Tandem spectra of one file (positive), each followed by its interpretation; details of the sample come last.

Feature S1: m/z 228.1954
211.1695:70[C13H23O2+ loss of NH3] 193.1579:173[C13H21O+ loss of H2O + NH3] 179.1445:100 179.1350:103 179.0783:87 177.8213:67 175.1479:397[C13H19+ loss of 2 H2O + NH3] 151.1477:92[C11H19+ loss of C2H7NO2] 147.1165:77[C11H15+ loss of C2H11NO2] 137.0956:95 133.1009:162[C10H13+ loss of C3H13NO2] 123.1167:129[C9H15+] 119.0854:105[C9H11+] 111.0803:113[C7H11O+] 109.1009:715[C8H13+] 107.0853:74[C8H11+] 105.0699:76[C8H9+] 97.1011:241[C7H13+] 97.0647:135[C6H9O+] 95.0855:999[C7H11+] 95.0502:68 93.0699:98[C7H9+] 83.0857:484[C6H11+] 81.0700:508[C6H9+] 71.0495:101[C4H7O+] 69.0702:291[C5H9+] 67.0546:331[C5H7+] 55.0548:185[C4H7+]
Result: The ion is C13H26NO2+. Confidence 1.00. It comes off at 19.1 min.

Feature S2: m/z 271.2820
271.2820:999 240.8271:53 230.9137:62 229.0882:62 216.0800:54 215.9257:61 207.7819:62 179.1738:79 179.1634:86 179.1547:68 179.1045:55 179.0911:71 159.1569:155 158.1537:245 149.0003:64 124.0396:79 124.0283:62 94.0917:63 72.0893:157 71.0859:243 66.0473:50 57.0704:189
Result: No annotation. It comes off at 18.2 min.

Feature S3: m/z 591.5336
591.5337:999[precursor] 465.9980:62 304.0478:73 228.0002:78 179.1298:102 169.2135:70 142.0963:56 141.0123:52 123.9325:62 123.1169:53[C9H15+] 121.1012:54[C9H13+] 112.0573:53 111.1165:97[C8H15+] 109.1010:150[C8H13+] 97.1012:129[C7H13+] 97.0650:52[C6H9O+] 95.0855:334[C7H11+] 94.0152:52 85.1014:134[C6H13+] 83.0858:156[C6H11+] 81.0701:315[C6H9+] 79.0543:66[C6H7+] 75.9847:56 71.0859:277[C5H11+] 69.0703:267[C5H9+] 67.0546:160[C5H7+] 57.0704:394[C4H9+] 55.0548:82[C4H7+]
Result: Likely formula C38H72O5 ([M+H-H2O]+, ion C38H71O4+). Likely class: Glycerolipids. Confidence 0.92. It comes off at 19.2 min.

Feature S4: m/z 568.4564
568.4561:999[precursor] 368.3511:864[C23H46NO2+] 311.2937:352[C20H39O2+] 228.7689:55 179.8484:56 179.1442:89 179.1351:105 179.1107:86 164.9665:54 143.8564:55 124.0011:57 123.1165:409[C9H15+] 102.0911:308[C5H12NO+] 81.0701:214[C6H9+] 62.0605:62[C2H8NO+] 57.0703:48[C4H9+]
Result: Likely formula C33H61NO6 ([M+H]+, ion C33H62NO6+). Likely class: Fatty Acyls. Confidence 0.94. It comes off at 18.2 min.
Possible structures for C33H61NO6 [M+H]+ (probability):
  CCCCCCCCCCCCCCCCCC(=O)OCCN1C(C)(C)CC(OC(=O)CCC(=O)O)CC1(C)C (in silico) (0.22)
  not listed (0.78)

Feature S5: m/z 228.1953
228.1951:55[precursor] 224.8591:47 193.1583:282[C13H21O+ loss of H2O + NH3] 179.1499:63 179.1408:78 179.1030:51 175.1477:496[C13H19+ loss of 2 H2O + NH3] 151.1480:126[C11H19+ loss of C2H7NO2] 147.1167:88[C11H15+ loss of C2H11NO2] 137.0960:60 133.1010:175[C10H13+ loss of C3H13NO2] 125.0959:60[C8H13O+] 123.1165:113[C9H15+] 119.0853:106[C9H11+] 111.0800:108[C7H11O+] 109.1010:668[C8H13+] 107.0853:71[C8H11+] 97.1013:224[C7H13+] 97.0648:59[C6H9O+] 95.0855:999[C7H11+] 93.0699:162[C7H9+] 85.0649:65[C5H9O+] 83.0857:496[C6H11+] 81.0701:493[C6H9+] 71.0494:69[C4H7O+] 69.0702:259[C5H9+] 67.0547:258[C5H7+] 55.0547:215[C4H7+]
Result: The ion is C13H26NO2+. Confidence 1.00. It comes off at 19.0 min.

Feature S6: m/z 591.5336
591.5327:999[precursor] 586.7679:65 402.8654:61 400.8904:67 304.0547:188 179.1586:69 179.1463:128 179.1286:75 179.1185:103 109.1011:170[C8H13+] 97.1011:174[C7H13+] 95.0855:305[C7H11+] 85.8890:62 85.1013:167[C6H13+] 83.0857:331[C6H11+] 81.0701:302[C6H9+] 71.9421:63 71.0858:295[C5H11+] 69.0703:287[C5H9+] 68.9184:78 67.0547:180[C5H7+] 57.0704:482[C4H9+] 55.9097:63 55.0548:107[C4H7+]
Result: Likely formula C38H72O5 ([M+H-H2O]+, ion C38H71O4+). Confidence 0.90. It comes off at 18.3 min.

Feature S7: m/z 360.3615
360.3615:999[precursor] 268.2989:166[C18H38N+ loss of C7H8] 226.8508:17 179.1403:18 135.0757:14 91.0543:341[C7H7+] 86.9038:14 58.0656:163[C3H8N+]
Result: [M]+ of C25H46N: Cetalkonium, CCCCCCCCCCCCCCCC[N+](C)(C)Cc1ccccc1, or an isomer much like it. Confidence 0.96. It comes off at 17.6 min.
Possible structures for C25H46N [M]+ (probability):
  Cetalkonium, CCCCCCCCCCCCCCCC[N+](C)(C)Cc1ccccc1 (0.96)
  not listed (0.04)

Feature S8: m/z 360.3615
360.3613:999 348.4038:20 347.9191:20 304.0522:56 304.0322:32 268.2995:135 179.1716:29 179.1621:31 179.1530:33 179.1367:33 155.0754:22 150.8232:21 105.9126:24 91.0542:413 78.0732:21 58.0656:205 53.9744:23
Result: Unassigned. It comes off at 17.6 min.

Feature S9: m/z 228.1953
211.1690:62[C13H23O2+ loss of NH3] 193.1585:174[C13H21O+ loss of H2O + NH3] 179.1553:49 179.1469:60 175.1477:392[C13H19+ loss of 2 H2O + NH3] 165.1631:47[C12H21+ loss of CH5NO2] 151.1477:95[C11H19+ loss of C2H7NO2] 149.1321:72[C11H17+ loss of C2H9NO2] 147.1165:71[C11H15+ loss of C2H11NO2] 137.0959:79 135.1165:73[C10H15+ loss of C3H11NO2] 133.1009:109[C10H13+ loss of C3H13NO2] 119.0853:109[C9H11+] 111.1162:49[C8H15+] 111.0801:94[C7H11O+] 109.1009:532[C8H13+] 107.0854:77[C8H11+] 97.1010:244[C7H13+] 97.0648:83[C6H9O+] 95.0855:999[C7H11+] 93.0698:98[C7H9+] 85.0652:56[C5H9O+] 83.0857:372[C6H11+] 81.0701:434[C6H9+] 71.0495:69[C4H7O+] 69.0702:289[C5H9+] 67.0546:296[C5H7+] 55.0547:258[C4H7+]
Result: The ion is C13H26NO2+. Likely class: Fatty Acyls. Confidence 1.00. It comes off at 18.9 min.

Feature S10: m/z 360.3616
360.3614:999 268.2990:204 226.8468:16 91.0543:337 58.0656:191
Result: No confident match or formula. It comes off at 17.6 min.

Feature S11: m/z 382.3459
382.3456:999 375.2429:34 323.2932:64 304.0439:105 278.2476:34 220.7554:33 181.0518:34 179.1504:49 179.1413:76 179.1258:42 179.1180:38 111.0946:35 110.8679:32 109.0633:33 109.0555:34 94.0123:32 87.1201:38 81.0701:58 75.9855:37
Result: No confident match or formula. It comes off at 17.8 min.

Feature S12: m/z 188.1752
188.1756:399[precursor] 185.8733:67 179.1588:81 179.1493:99 174.0537:59 171.1488:389[C9H19N2O+ loss of NH3] 135.0810:67 117.1018:73[C5H13N2O+ loss of C4H9N] 114.0909:165[C6H12NO+ loss of C3H10N2] 100.0756:722[C5H10NO+ loss of C4H12N2] 75.9820:66 72.0811:999[C4H10N+] 66.0409:48 58.0656:58[C3H8N+]
Result: C9H21N3O, [M+H]+: N1-Acetylspermidine or an isomer (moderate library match). CC(=O)NCCCNCCCCN. It comes off at 18.0 min.

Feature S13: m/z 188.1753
188.1754:405[precursor] 179.8513:67 179.1461:76 179.1376:127 175.9356:58 171.1487:427[C9H19N2O+ loss of NH3] 117.1020:164[C5H13N2O+ (*NCCCNC(C)=O)] 114.0911:162[C6H12NO+ loss of C3H10N2] 100.0757:720[C5H10NO+ (*CCCNC(C)=O)] 85.8822:56 75.9868:63 72.0811:999[C4H10N+ (*CCCCN)] 58.0657:125[C3H8N+]
Result: N1-Acetylspermidine, C9H21N3O, [M+H]+, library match (level 2). SMILES CC(=O)NCCCNCCCCN. (Organic acids and derivatives / Carboximidic acids and derivatives). It comes off at 17.9 min.

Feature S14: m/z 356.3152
356.3150:210[precursor] 338.3396:43 304.0437:131 178.9170:62 178.9087:66 162.0675:40 155.0598:44 132.1015:203[C6H14NO2+] 115.0751:147[C6H11O2+] 100.0756:999[C5H10NO+] 95.0852:49[C7H11+] 85.9269:54 72.0812:45[C4H10N+]
Result: Likely formula C21H41NO3 ([M+H]+, ion C21H42NO3+). Confidence 0.92. It comes off at 18.0 min.

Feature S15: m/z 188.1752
188.1751:451[precursor] 179.1423:113 179.1335:129 179.1067:53 171.1488:441[C9H19N2O+ loss of NH3] 169.8812:52 131.1177:67[C6H15N2O+ (*CNCCCNC(C)=O)] 123.9260:70 117.1020:62[C5H13N2O+ (*NCCCNC(C)=O)] 114.0911:167[C6H12NO+ loss of C3H10N2] 112.1121:53[C7H14N+ loss of C2H8N2O] 100.0755:619[C5H10NO+ (*CCCNC(C)=O)] 74.0509:57 72.0811:999[C4H10N+ (*CCCCN)] 58.0655:104[C3H8N+] 55.0143:43
Result: Neutral formula C9H21N3O ([M+H]+); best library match N1-Acetylspermidine, SMILES CC(=O)NCCCNCCCCN. It comes off at 17.8 min.

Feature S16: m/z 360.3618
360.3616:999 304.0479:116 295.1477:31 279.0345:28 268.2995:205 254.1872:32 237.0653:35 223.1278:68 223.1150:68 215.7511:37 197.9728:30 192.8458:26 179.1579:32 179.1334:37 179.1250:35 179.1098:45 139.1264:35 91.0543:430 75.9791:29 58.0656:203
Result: No confident match or formula. It comes off at 17.5 min.

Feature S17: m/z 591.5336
591.5332:999[precursor] 425.7611:52 304.0535:120 304.0338:83 197.2222:55 179.1574:68 179.1459:72 179.1352:83 179.1180:87 155.0715:53 135.0868:56 123.9577:59 123.1169:97[C9H15+] 121.1007:78[C9H13+] 111.1163:58[C8H15+] 109.1009:121[C8H13+] 97.1011:169[C7H13+] 95.0855:371[C7H11+] 85.1013:146[C6H13+] 83.0857:201[C6H11+] 81.0701:271[C6H9+] 71.0858:319[C5H11+] 69.0702:264[C5H9+] 68.9210:58 68.9189:58 67.0546:194[C5H7+] 57.0704:424[C4H9+] 55.0548:146[C4H7+]
Result: Likely formula C38H72O5 ([M+H-H2O]+, ion C38H71O4+). Likely class: Glycerolipids. Confidence 0.91. It comes off at 19.0 min.

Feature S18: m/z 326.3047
326.3038:252[precursor] 304.0498:61 268.1158:52 228.0083:82 203.1398:56 179.1645:55 179.1541:71 179.1284:101 179.0990:62 179.0796:64 178.9921:60 135.0882:73 94.9142:49 81.8796:59 75.9856:56 62.0605:999[C2H8NO+]
Result: Fragments are those of a N-acylethanolamine. Mass fits NAE 18:1, C20H39NO2, as [M+H]+. It comes off at 17.9 min.

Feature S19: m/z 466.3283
466.3281:999[precursor] 448.3187:115[C23H47NO5P+ loss of H2O] 441.1561:40 392.2912:43[C20H43NO4P+ loss of C3H6O2] 312.3251:255[C20H42NO+] 310.2496:38[C15H37NO3P+] 294.3149:813[C20H40N+] 226.1985:58 205.0354:37 179.1544:57 179.1454:66 179.1209:37 179.1075:43 155.0102:59[C3H8O5P+] 141.1461:39 94.0972:35 84.0810:93[C5H10N+] 58.0657:39[C3H8N+] 53.9948:33
Result: Likely formula C23H48NO6P ([M+H]+, ion C23H49NO6P+). Likely class: Glycerophospholipids. Confidence 0.93. It comes off at 17.7 min.

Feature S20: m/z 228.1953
228.1965:78[precursor] 193.1584:184[C13H21O+ loss of H2O + NH3] 179.1535:104 179.1140:63 175.1477:386[C13H19+ loss of 2 H2O + NH3] 165.1637:63[C12H21+ loss of CH5NO2] 151.1479:101[C11H19+ loss of C2H7NO2] 137.0959:80 135.1167:89[C10H15+ loss of C3H11NO2] 135.0892:79 133.1009:155[C10H13+ loss of C3H13NO2] 123.9575:73 123.1165:87[C9H15+] 119.0854:80[C9H11+] 111.0804:126[C7H11O+] 109.1011:626[C8H13+] 97.1012:238[C7H13+] 97.0647:61[C6H9O+] 95.0856:999[C7H11+] 93.0700:158[C7H9+] 91.0544:72[C7H7+] 83.0857:415[C6H11+] 81.0701:524[C6H9+] 71.0494:74[C4H7O+] 69.0701:284[C5H9+] 68.0829:60 67.0546:343[C5H7+] 55.0548:254[C4H7+]
Result: The ion is C13H26NO2+. Confidence 1.00. It comes off at 19.1 min.

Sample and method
Method: positive ionization, MS/MS, C18 HPLC-HRMS
Run type: pooled QC
Study: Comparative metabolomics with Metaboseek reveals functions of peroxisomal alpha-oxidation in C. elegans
